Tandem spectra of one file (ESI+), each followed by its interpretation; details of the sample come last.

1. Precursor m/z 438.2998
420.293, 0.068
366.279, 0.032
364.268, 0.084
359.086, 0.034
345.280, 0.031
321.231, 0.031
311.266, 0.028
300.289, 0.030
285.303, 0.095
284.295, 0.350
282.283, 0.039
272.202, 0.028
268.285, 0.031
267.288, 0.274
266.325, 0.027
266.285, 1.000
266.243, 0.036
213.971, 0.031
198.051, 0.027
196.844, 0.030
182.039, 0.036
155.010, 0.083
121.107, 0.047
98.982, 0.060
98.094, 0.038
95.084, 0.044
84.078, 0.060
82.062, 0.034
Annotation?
Ion C21H45NO6P+, likely [M+H]+ of C21H44NO6P; structure open. Estimated probability 0.94. Observed at 411 s.
Peak formulas, by exact mass: 155.010: C3H8O5P+ | 266.285: C18H36N+ loss of C3H9O6P | 284.295: C18H38NO+ loss of C3H7O5P

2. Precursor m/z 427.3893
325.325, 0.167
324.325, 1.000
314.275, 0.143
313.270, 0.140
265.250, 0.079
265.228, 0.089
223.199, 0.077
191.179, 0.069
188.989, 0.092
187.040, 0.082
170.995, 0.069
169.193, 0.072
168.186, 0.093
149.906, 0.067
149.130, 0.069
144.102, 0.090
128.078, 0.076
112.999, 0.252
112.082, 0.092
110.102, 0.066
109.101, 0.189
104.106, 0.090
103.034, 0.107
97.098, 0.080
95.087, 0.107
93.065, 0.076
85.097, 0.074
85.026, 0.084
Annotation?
Ion formula C25H51N2O3+; adduct and structure open. Estimated probability 0.92. Observed at 451 s.
Peak formulas, by exact mass: 93.065: C2H9N2O2+ | 104.106: C5H14NO+ | 109.101: C8H13+ | 144.102: C7H14NO2+ | 191.179: C14H23+ | 324.325: C21H42NO+ loss of C4H9NO2
Chance of each structure for C25H50N2O3 [M+H]+: carboxymethyl-dimethyl-[3-(octadecanoylamino)propyl]azanium, CCCCCCCCCCCCCCCCCC(=O)NCCC[N+](C)(C)CC(=O)[O-] (46%) | CC(C)CCCCCCCCCCCCCCC(=O)NCCC[N+](C)(C)CC(=O)[O-] (14%) | none of these (40%)

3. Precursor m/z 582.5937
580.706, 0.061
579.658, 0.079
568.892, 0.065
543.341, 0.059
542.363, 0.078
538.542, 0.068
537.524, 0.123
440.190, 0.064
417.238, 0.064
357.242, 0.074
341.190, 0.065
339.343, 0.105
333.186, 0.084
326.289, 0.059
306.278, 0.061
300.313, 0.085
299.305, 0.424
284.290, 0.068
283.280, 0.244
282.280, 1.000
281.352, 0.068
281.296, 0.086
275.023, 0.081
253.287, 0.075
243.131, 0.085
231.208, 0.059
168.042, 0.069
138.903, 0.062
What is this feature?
Ion formula C36H76N3O2+; adduct and structure open. This ion alone may not settle the call. Estimated probability 0.96. Observed at 643 s.
Peak formulas, by exact mass: 281.296: C18H37N2+ | 282.280: C18H36NO+ | 299.305: C18H39N2O+ | 306.278: C20H36NO+

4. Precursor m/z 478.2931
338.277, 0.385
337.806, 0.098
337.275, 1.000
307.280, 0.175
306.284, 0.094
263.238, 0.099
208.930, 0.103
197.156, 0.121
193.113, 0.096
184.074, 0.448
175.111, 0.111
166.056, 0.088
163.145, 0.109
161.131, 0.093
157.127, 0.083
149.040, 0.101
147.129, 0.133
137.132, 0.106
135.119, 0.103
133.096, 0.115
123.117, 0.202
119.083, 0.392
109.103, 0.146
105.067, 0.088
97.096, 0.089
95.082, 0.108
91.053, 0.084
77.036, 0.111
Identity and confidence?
Ion formula C23H45NO7P+; adduct and structure open. Likely class: Glycerophospholipids. Estimated probability 0.98. Observed at 385 s.
Peak formulas, by exact mass: 123.117: C9H15+ | 137.132: C10H17+ | 175.111: C12H15O+ | 263.238: C18H31O+ | 337.275: C21H37O3+ loss of C2H8NO4P

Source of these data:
Source: Homo sapiens
Instrument: maXis
Method: maXis
Material: sputum
Time: day -66
Clinical group: non-cystic fibrosis
Data set: Rapid Response non-CF1
Keywords: sputum
MassIVE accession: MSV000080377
